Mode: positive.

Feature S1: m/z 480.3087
strong (>30%): 339.286 480.313 [C23H47NO7P+ (precursor)]
medium (5-30%): 83.087 89.060 [C4H9O2+] 97.101 [C7H13+] 109.105 127.119 129.072 133.089 145.100 150.143 165.093 171.012 179.149 184.070 213.189 227.220 249.137 263.068 278.169 288.126 297.248 301.227 308.292 309.302 327.193 [C14H32O6P+] 340.288 348.034 360.235 419.236 423.343 429.771 434.198 449.170 462.297 [C23H45NO6P+ (loss of H2O)] 467.239
Interpretation: Level 4: C23H47NO7P+. Eluted at 6.0 min.

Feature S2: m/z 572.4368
strong (>30%): 133.087 555.408 [C28H59O10+ (loss of NH3)] 572.438 [C28H62NO10+ (precursor)]
medium (5-30%): 89.060 [C4H9O2+] 141.164 [C10H21+] 177.113 221.136 273.244 [C19H31N+•] 415.254 [C18H39O10+] 556.414
weak (<5%): 85.100 [C6H13+] 87.046 117.092 131.070 134.090 135.116 146.095 149.133 178.114 199.169 [C12H23O2+] 265.171 273.186 283.180 309.188 327.200 371.234 416.252 439.272 505.737 520.878 557.413
Interpretation: Composition C28H62NO10+; not identified further. Likely class: Organooxygen compounds. Estimated probability 0.99. Eluted at 5.9 min.

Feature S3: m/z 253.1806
strong (>30%): 223.167 235.169 [C15H23O2+ (loss of H2O)] 236.038 253.183
medium (5-30%): 81.069 [C6H9+] 95.085 [C7H11+] 96.089 105.079 107.089 108.093 111.078 124.120 133.101 135.118 [C10H15+] 140.035 143.086 156.078 173.132 [C13H17+ (loss of C2H8O3)] 175.150 177.022 177.127 [C12H17O+ (loss of C3H8O2)] 184.963 189.130 189.172 190.036 191.145 193.119 195.134 206.154 217.162 218.967 219.183 230.947 235.244 236.170 237.140
Interpretation: Composition C15H25O3+; not identified further. Estimated probability 0.92. Eluted at 2.6 min.

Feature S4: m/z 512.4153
strong (>30%): 133.088 495.388 [C26H55O8+ (loss of NH3)] 496.393 512.417 [C26H58NO8+ (precursor)]
medium (5-30%): 81.073 85.101 [C6H13+] 89.062 134.090 135.120 142.022 149.131 [C11H17+] 177.114 214.233 221.138 227.203 241.215 [C15H29O2+] 257.252 261.189 267.162 299.269 301.277 305.289 325.280 327.199 [C14H31O8+] 347.170 390.258 497.396 509.305 509.330
weak (<5%): 84.090 109.068 121.067 162.115 228.210 265.163 [C12H25O6+] 274.190
Interpretation: Composition C26H58NO8+; not identified further. Likely class: Organooxygen compounds. Estimated probability 0.99. Eluted at 6.6 min.

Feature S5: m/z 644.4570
strong (>30%): 213.185 [C13H25O2+] 644.457 [C31H66NO12+ (precursor)]
medium (5-30%): 87.044 [C4H7O2+] 89.060 [C4H9O2+] 90.065 133.085 177.112 214.191 227.183 281.249 [C18H33O2+] 297.240 [C18H33O3+] 298.246 329.256 581.295 597.894 627.431 [C31H63O12+ (loss of NH3)] 628.437 641.314 641.443 642.319 642.480
weak (<5%): 135.117 219.118 227.203 228.209 229.199 232.127 265.171 266.169 277.224 331.691 341.214 465.275 503.313 561.399 [C30H57O9+ (loss of CH9NO3)] 613.354
Interpretation: Likely formula C31H62O12 ([M+NH4]+, ion C31H66NO12+). Estimated probability 0.95. Eluted at 5.9 min.
Candidates for C31H62O12 [M+NH4]+, with the chance of each: CCCCCCCCCCC(=O)OCCOCCOCCOCCOCCOCCOCCOCCOCCOCCO (in silico): 0.19; not listed: 0.81

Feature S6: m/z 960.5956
strong (>30%): 89.060 [C4H9O2+] 133.086 960.595 [C42H90NO22+ (precursor)]
medium (5-30%): 87.044 [C4H7O2+] 177.114 221.141 943.570 [C42H87O22+ (loss of NH3)]
weak (<5%): 115.077 117.090 131.071 134.092 175.100 178.113 309.193 491.263 944.575 945.564
Interpretation: Composition C42H90NO22+; not identified further. Likely class: Organooxygen compounds. Estimated probability 0.95. Eluted at 3.4 min.

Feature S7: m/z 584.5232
strong (>30%): 270.280 [C17H36NO+] 524.502 [C33H66NO3+ (loss of C2H4O2)] 525.504 566.514 [C35H68NO4+ (loss of H2O)] 584.526 [C35H70NO5+ (precursor)]
medium (5-30%): 240.265 252.271 271.287 272.258 [C16H34NO2+] 273.261 296.293 [C19H38NO+] 312.290 [C19H38NO2+] 506.490 [C33H64NO2+ (loss of C2H6O3)] 564.525 565.536 567.525 568.524 582.559
weak (<5%): 97.105 99.078 100.076 117.092 125.136 139.147 [C10H19+] 224.139 297.305 453.661 510.795 524.427 526.515 [C33H68NO3+ (loss of C2H2O2)] 540.236 542.510 [C33H68NO4+ (loss of C2H2O)] 566.442 581.830 582.376 582.867
Interpretation: Likely formula C35H69NO5 ([M+H]+, ion C35H70NO5+). Estimated probability 0.94. Eluted at 9.8 min.

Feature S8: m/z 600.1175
strong (>30%): 89.060 [C4H9O2+] 124.081 133.087 177.113 221.139
medium (5-30%): 80.055 87.044 [C4H7O2+] 102.068 117.092 [C6H13O2+] 131.071 [C6H11O3+] 134.090 146.095 [C10H12N+] 155.100 168.108 175.096 190.121 199.127 243.153 265.165 309.191
weak (<5%): 90.063 111.073 144.078 166.092 178.116 188.104 212.134 353.218
Interpretation: Formula only (level 4): C21H24FN7O9P2, [M+H]+. Eluted at 4.1 min.

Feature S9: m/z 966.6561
strong (>30%): 227.201 [C14H27O2+] 966.658 [C46H96NO19+ (precursor)]
medium (5-30%): 89.060 [C4H9O2+] 133.086 228.204
weak (<5%): 177.112
Interpretation: Likely formula C46H92O19 ([M+NH4]+, ion C46H96NO19+). Estimated probability 0.94. Eluted at 6.2 min.
Candidates for C46H92O19 [M+NH4]+, with the chance of each: CCCCCCCCCCCC(=O)OCCOCCOCCOCCOCCOCCOCCOCCOCCOCCOCCOCCOCCOCCOCCOCCOCCO (in silico): 0.19; not listed: 0.81

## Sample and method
Organism: Homo sapiens
Mass spectrometer: maXis
Study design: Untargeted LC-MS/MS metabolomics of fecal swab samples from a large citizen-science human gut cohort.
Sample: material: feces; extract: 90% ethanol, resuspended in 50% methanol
Title: AmericanGut3K dataset
Tags: Fecal
MassIVE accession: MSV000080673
